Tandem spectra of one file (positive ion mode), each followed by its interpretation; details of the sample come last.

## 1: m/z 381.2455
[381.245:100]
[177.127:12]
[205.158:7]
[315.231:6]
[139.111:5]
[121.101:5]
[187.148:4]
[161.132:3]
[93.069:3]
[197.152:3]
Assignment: Level 4: C22H37O3S+. RT = 7.1 min.
Peak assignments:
- 381.245 C22H37O3S+ (precursor)
- 315.231 C21H31O2+ (loss of CH6OS)
- 205.158 C14H21O+
- 197.152 C12H21O2+
- 187.148 C14H19+
- 177.127 C12H17O+
- 161.132 C12H17+
- 139.111 C9H15O+
- 121.101 C9H13+
- 93.069 C7H9+

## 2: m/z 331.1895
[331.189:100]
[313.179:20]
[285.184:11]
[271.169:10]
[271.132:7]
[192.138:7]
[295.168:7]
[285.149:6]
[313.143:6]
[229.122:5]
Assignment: Ion formula probably C20H27O4+. Confidence 0.79. RT = 7.8 min.
Peak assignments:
- 331.189 C20H27O4+ (precursor)
- 313.179 C20H25O3+ (loss of H2O)
- 295.168 C20H23O2+ (loss of 2 H2O)
- 285.184 C19H25O2+ (loss of CH2O2)
- 271.169 C18H23O2+ (loss of C2H4O2)
- 271.132 C17H19O3+ (loss of C3H8O)
- 229.122 C15H17O2+

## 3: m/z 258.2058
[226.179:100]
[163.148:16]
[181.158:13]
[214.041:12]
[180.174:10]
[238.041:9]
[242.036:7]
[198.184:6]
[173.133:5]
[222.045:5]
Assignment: Ion C14H28NO3+, likely [M+H]+ of C14H27NO3; structure open. Likely class: Fatty Acyls. Confidence 0.97. RT = 8.1 min.
Structure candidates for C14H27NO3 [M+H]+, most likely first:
- COC(=O)CCCCCCCCCCCC(N)=O (in silico): 8%
- 14-amino-14-oxotetradecanoic acid, NC(=O)CCCCCCCCCCCCC(=O)O (in silico): 3%
- not listed: 89%
Peak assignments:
- 226.179 C13H24NO2+ (loss of CH4O)
- 198.184 C12H24NO+ (loss of C2H4O2)
- 181.158 C12H21O+ (loss of C2H7NO2)
- 180.174 C12H22N+ (loss of C2H6O3)
- 173.133 C13H17+ (loss of CH11NO3)
- 163.148 C12H19+ (loss of C2H9NO3)

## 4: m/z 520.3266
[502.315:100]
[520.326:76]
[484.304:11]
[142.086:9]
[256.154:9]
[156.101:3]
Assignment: The ion is C29H46NO7+. Confidence 0.93. RT = 8.3 min.
Peak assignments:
- 520.326 C29H46NO7+ (precursor)
- 502.315 C29H44NO6+ (loss of H2O)
- 484.304 C29H42NO5+ (loss of 2 H2O)
- 256.154 C13H22NO4+
- 142.086 C7H12NO2+

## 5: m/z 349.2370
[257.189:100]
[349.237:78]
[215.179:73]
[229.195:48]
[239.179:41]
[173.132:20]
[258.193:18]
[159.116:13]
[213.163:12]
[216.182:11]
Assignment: The ion is C21H33O4+. Confidence 1.00. RT = 8.8 min.
Peak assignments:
- 349.237 C21H33O4+ (precursor)
- 257.189 C18H25O+ (loss of C3H8O3)
- 239.179 C18H23+
- 229.195 C17H25+
- 215.179 C16H23+
- 213.163 C16H21+
- 173.132 C13H17+
- 159.116 C12H15+

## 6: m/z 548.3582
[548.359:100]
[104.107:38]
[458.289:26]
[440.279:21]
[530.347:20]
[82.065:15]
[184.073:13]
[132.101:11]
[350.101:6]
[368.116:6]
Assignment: The ion is best explained as C31H50NO7+. RT = 8.9 min.
Peak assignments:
- 548.359 C31H50NO7+ (precursor)
- 530.347 C31H48NO6+ (loss of H2O)
- 458.289 C27H40NO5+ (loss of C4H10O2)
- 184.073 C9H12O4+•
- 132.101 C6H14NO2+
- 104.107 C5H14NO+
- 82.065 C5H8N+

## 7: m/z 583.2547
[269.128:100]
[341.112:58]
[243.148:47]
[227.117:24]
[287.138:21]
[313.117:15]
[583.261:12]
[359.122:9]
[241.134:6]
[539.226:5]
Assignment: Ion C33H35N4O6+, likely [M+H]+ of C33H34N4O6; structure open. Likely class: Tetrapyrroles and derivatives. Confidence 0.96. RT = 9.3 min.
Peak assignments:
- 539.226 C31H31N4O5+ (loss of C2H4O)
- 359.122 C18H19N2O6+
- 341.112 C18H17N2O5+
- 313.117 C17H17N2O4+
- 287.138 C16H19N2O3+
- 269.128 C16H17N2O2+
- 243.148 C15H19N2O+
- 227.117 C14H15N2O+

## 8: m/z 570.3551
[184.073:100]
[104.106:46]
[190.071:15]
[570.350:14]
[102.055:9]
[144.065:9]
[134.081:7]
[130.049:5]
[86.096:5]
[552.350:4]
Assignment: Lipid: LPC 22:5 (C30H52NO7P, [M+H]+). The chain is known only by its carbons and double bonds. RT = 9.3 min.
Peak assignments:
- 570.350 C30H53NO7P+ (precursor)
- 184.073 C5H15NO4P+
- 144.065 C6H10NO3+
- 134.081 C5H12NO3+
- 130.049 C5H8NO3+
- 104.106 C5H14NO+
- 102.055 C4H8NO2+
- 86.096 C5H12N+

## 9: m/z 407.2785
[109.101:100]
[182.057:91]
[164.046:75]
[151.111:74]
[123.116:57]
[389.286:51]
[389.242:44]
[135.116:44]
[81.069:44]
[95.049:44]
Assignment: Ion C24H39O5+, likely [M+H]+ of C24H38O5; structure open. Confidence 0.94. RT = 9.4 min.
Peak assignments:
- 182.057 C9H10O4+•
- 164.046 C9H8O3+•
- 151.111 C10H15O+
- 135.116 C10H15+
- 123.116 C9H15+
- 109.101 C8H13+
- 95.049 C6H7O+
- 81.069 C6H9+

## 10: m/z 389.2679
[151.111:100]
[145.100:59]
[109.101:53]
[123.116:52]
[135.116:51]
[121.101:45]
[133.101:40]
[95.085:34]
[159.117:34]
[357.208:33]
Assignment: The ion is C24H37O4+. Confidence 1.00. RT = 9.5 min.
Peak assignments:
- 159.117 C12H15+
- 151.111 C10H15O+
- 145.100 C11H13+
- 135.116 C10H15+
- 133.101 C10H13+
- 123.116 C9H15+
- 121.101 C9H13+
- 109.101 C8H13+
- 95.085 C7H11+

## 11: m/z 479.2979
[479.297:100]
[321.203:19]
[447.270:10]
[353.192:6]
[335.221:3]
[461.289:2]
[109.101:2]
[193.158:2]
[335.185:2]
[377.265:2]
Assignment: Ion C25H44NaO7+, likely [M+Na]+ of C25H44O7; structure open. Confidence 0.90. RT = 9.5 min.
Peak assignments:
- 479.297 C25H44NaO7+ (precursor)
- 447.270 C24H40NaO6+ (loss of CH4O)
- 377.265 C21H38NaO4+
- 353.192 C17H30NaO6+
- 335.221 C20H31O4+
- 321.203 C17H30NaO4+
- 193.158 C13H21O+
- 109.101 C8H13+

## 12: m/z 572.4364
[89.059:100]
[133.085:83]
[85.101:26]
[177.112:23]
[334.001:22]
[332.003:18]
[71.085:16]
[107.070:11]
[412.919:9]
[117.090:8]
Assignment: The ion is C28H62NO10+. Likely class: Organooxygen compounds. Confidence 1.00. RT = 9.5 min.
Peak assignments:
- 177.112 C8H17O4+
- 133.085 C6H13O3+
- 117.090 C6H13O2+
- 107.070 C4H11O3+
- 89.059 C4H9O2+
- 85.101 C6H13+
- 71.085 C5H11+

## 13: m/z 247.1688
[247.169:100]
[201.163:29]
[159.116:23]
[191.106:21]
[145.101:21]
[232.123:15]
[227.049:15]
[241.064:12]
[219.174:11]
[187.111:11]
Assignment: The ion is C16H23O2+. Confidence 1.00. RT = 9.6 min.
Peak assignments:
- 247.169 C16H23O2+ (precursor)
- 219.174 C15H23O+ (loss of CO)
- 201.163 C15H21+ (loss of CH2O2)
- 191.106 C12H15O2+ (loss of C4H8)
- 187.111 C13H15O+ (loss of C3H8O)
- 159.116 C12H15+ (loss of C4H8O2)
- 145.101 C11H13+

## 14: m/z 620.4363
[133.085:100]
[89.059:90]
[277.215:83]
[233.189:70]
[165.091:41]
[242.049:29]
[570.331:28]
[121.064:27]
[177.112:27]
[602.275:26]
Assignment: The ion is C32H62NO10+. Confidence 0.99. RT = 9.6 min.
Peak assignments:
- 277.215 C18H29O2+
- 242.049 C6H12NO9+
- 233.189 C16H25O+
- 177.112 C8H17O4+
- 165.091 C10H13O2+
- 133.085 C6H13O3+
- 121.064 C8H9O+
- 89.059 C4H9O2+

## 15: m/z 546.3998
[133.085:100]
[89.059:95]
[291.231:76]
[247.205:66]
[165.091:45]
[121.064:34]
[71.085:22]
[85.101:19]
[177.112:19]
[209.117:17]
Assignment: The ion is C29H56NO8+. Likely class: Benzene and substituted derivatives. Confidence 1.00. RT = 10.0 min.
Peak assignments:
- 291.231 C19H31O2+
- 247.205 C17H27O+
- 209.117 C12H17O3+
- 165.091 C10H13O2+
- 121.064 C8H9O+
- 85.101 C6H13+
- 71.085 C5H11+

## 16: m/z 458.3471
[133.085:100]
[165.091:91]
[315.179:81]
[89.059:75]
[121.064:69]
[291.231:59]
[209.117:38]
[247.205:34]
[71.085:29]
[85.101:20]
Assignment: The ion is C25H48NO6+. Likely class: Benzene and substituted derivatives. Confidence 1.00. RT = 10.1 min.
Peak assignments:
- 315.179 C16H27O6+
- 247.205 C17H27O+
- 209.117 C12H17O3+
- 165.091 C10H13O2+
- 121.064 C8H9O+
- 85.101 C6H13+
- 71.085 C5H11+

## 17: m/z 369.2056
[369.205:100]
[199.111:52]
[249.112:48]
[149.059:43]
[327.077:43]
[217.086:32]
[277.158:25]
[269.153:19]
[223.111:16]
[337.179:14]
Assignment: The ion is C23H29O4+. Confidence 0.97. RT = 10.1 min.
Peak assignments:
- 369.205 C23H29O4+ (precursor)
- 337.179 C22H25O3+ (loss of CH4O)
- 277.158 C20H21O+ (loss of C3H8O3)
- 269.153 C18H21O2+
- 249.112 C14H17O4+
- 223.111 C16H15O+
- 217.086 C13H13O3+
- 199.111 C14H15O+
- 149.059 C9H9O2+

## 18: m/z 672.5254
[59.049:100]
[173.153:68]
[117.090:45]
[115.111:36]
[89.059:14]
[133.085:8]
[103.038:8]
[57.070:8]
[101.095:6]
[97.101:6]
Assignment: Ion C34H74NO11+, likely [M+NH4]+ of C34H70O11; structure open. Likely class: Organooxygen compounds. Confidence 0.96. RT = 10.4 min.
Structure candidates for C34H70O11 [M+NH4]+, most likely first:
- CCCCOC(C)COC(C)COC(C)COC(C)COC(C)COC(C)COC(C)COC(C)COC(C)COC(C)CO: 20%
- CCCCOCC(C)OCC(C)OCC(C)OCC(C)OCC(C)OCC(C)OCC(C)OCC(C)OCC(C)OCC(C)O (in silico): 18%
- not listed: 62%
Peak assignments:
- 173.153 C10H21O2+
- 133.085 C6H13O3+
- 117.090 C6H13O2+
- 115.111 C7H15O+
- 103.038 C4H7O3+
- 101.095 C6H13O+
- 97.101 C7H13+
- 89.059 C4H9O2+
- 59.049 C3H7O+
- 57.070 C4H9+

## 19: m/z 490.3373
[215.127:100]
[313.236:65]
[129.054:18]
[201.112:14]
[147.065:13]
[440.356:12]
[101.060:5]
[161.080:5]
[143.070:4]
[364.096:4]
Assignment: Ion C25H48NO8+, likely [M+NH4]+ of C25H44O8; structure open. Confidence 0.96. RT = 10.5 min.
Peak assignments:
- 313.236 C18H33O4+
- 215.127 C11H19O4+
- 201.112 C10H17O4+
- 161.080 C7H13O4+
- 147.065 C6H11O4+
- 143.070 C7H11O3+
- 129.054 C6H9O3+
- 101.060 C5H9O2+

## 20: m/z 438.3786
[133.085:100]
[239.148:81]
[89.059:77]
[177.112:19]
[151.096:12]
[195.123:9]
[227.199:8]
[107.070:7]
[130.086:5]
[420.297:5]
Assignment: Ion C23H52NO6+, likely [M+NH4]+ of C23H48O6; structure open. Likely class: Organooxygen compounds. Confidence 0.94. RT = 10.5 min.
Structure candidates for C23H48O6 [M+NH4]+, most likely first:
- 2-[2-[2-[2-(2-tridecoxyethoxy)ethoxy]ethoxy]ethoxy]ethanol, CCCCCCCCCCCCCOCCOCCOCCOCCOCCO: 22%
- CCCCCCCCCCCC(C)OCCOCCOCCOCCOCCO (in silico): 5%
- not listed: 73%
Peak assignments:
- 239.148 C10H23O6+
- 227.199 C14H27O2+
- 195.123 C8H19O5+
- 151.096 C6H15O4+
- 107.070 C4H11O3+

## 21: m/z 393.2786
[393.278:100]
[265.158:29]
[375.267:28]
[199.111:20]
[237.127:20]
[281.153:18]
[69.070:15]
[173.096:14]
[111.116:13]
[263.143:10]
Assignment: The ion is C27H37O2+. Confidence 0.97. RT = 10.5 min.
Peak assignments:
- 393.278 C27H37O2+ (precursor)
- 375.267 C27H35O+ (loss of H2O)
- 281.153 C19H21O2+
- 265.158 C19H21O+
- 263.143 C19H19O+
- 237.127 C17H17O+
- 199.111 C14H15O+
- 173.096 C12H13O+
- 111.116 C8H15+
- 69.070 C5H9+

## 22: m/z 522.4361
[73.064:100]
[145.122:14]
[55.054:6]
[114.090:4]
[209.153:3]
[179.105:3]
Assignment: The ion is C28H60NO7+. Another ion of the same compound would help confirm this. Confidence 0.93. RT = 10.7 min.
Peak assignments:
- 145.122 C8H17O2+
- 73.064 C4H9O+
- 55.054 C4H7+

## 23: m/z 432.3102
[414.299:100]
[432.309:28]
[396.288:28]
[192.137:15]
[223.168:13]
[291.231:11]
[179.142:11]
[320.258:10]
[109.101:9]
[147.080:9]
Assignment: The ion is C26H42NO4+. Confidence 0.99. RT = 10.9 min.
Peak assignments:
- 432.309 C26H42NO4+ (precursor)
- 414.299 C26H40NO3+ (loss of H2O)
- 396.288 C26H38NO2+ (loss of 2 H2O)
- 320.258 C20H34NO2+
- 291.231 C19H31O2+
- 223.168 C14H23O2+
- 192.137 C12H18NO+
- 179.142 C12H19O+
- 147.080 C10H11O+
- 109.101 C8H13+

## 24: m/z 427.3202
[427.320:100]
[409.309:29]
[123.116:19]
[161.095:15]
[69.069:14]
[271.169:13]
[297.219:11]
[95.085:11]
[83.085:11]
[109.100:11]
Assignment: The ion is C28H43O3+. Confidence 0.99. RT = 10.9 min.
Peak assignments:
- 427.320 C28H43O3+ (precursor)
- 409.309 C28H41O2+ (loss of H2O)
- 271.169 C18H23O2+
- 161.095 C11H13O+
- 123.116 C9H15+
- 109.100 C8H13+
- 95.085 C7H11+
- 83.085 C6H11+
- 69.069 C5H9+

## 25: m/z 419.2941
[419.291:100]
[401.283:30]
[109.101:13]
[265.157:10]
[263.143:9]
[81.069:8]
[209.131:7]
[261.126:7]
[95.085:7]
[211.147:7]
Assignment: The ion is C29H39O2+. Confidence 0.91. RT = 10.9 min.
Peak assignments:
- 419.291 C29H39O2+ (precursor)
- 401.283 C29H37O+ (loss of H2O)
- 265.157 C19H21O+
- 263.143 C19H19O+
- 261.126 C19H17O+
- 211.147 C16H19+
- 209.131 C16H17+
- 109.101 C8H13+
- 95.085 C7H11+
- 81.069 C6H9+

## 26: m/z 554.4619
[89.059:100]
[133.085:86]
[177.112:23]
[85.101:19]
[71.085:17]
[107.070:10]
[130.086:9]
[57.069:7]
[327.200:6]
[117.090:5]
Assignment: The ion is C29H64NO8+. Likely class: Organooxygen compounds. Confidence 1.00. RT = 11.0 min.
Peak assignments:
- 327.200 C14H31O8+
- 117.090 C6H13O2+
- 107.070 C4H11O3+
- 85.101 C6H13+
- 71.085 C5H11+
- 57.069 C4H9+

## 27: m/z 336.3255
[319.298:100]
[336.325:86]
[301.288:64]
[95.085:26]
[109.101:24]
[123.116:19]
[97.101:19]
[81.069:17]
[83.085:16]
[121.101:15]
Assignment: The ion is C22H42NO+. Confidence 0.98. RT = 11.3 min.
Peak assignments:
- 336.325 C22H42NO+ (precursor)
- 319.298 C22H39O+ (loss of NH3)
- 301.288 C22H37+ (loss of H2O + NH3)
- 123.116 C9H15+
- 121.101 C9H13+
- 109.101 C8H13+
- 97.101 C7H13+
- 95.085 C7H11+
- 83.085 C6H11+
- 81.069 C6H9+

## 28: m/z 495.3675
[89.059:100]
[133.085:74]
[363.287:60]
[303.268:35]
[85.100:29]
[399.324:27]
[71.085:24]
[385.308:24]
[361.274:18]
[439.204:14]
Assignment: Ion C29H51O6+, likely [M+H]+ of C29H50O6; structure open. Confidence 0.95. RT = 11.3 min.
Peak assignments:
- 399.324 C27H43O2+ (loss of C2H8O4)
- 385.308 C26H41O2+
- 363.287 C23H39O3+
- 303.268 C21H35O+
- 85.100 C6H13+
- 71.085 C5H11+

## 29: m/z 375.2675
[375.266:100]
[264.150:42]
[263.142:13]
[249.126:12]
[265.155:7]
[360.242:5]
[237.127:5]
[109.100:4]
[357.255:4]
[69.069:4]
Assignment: Ion formula probably C27H35O+. Confidence 0.65. RT = 11.5 min.
Peak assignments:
- 375.266 C27H35O+ (precursor)
- 360.242 C26H32O+•
- 357.255 C27H33+ (loss of H2O)
- 264.150 C19H20O+•
- 263.142 C19H19O+
- 249.126 C18H17O+
- 237.127 C17H17O+
- 109.100 C8H13+
- 69.069 C5H9+

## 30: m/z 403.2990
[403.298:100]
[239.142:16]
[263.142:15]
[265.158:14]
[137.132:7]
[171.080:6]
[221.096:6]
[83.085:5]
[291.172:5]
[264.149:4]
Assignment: The ion is best explained as C29H39O+. RT = 11.7 min.
Peak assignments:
- 403.298 C29H39O+ (precursor)
- 291.172 C21H23O+
- 265.158 C19H21O+
- 264.149 C19H20O+•
- 263.142 C19H19O+
- 239.142 C17H19O+
- 221.096 C16H13O+
- 171.080 C12H11O+
- 137.132 C10H17+
- 83.085 C6H11+

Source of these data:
Source given for the study: environmental samples
Acquired on: LTQ Orbitrap Elite
Material: seawater dissolved organic matter
Method: positive mode DDA LC-MS/MS, LTQ Orbitrap Elite
Extract: PPL solid-phase extraction
Setting: coastal pier, diel sampling
Study: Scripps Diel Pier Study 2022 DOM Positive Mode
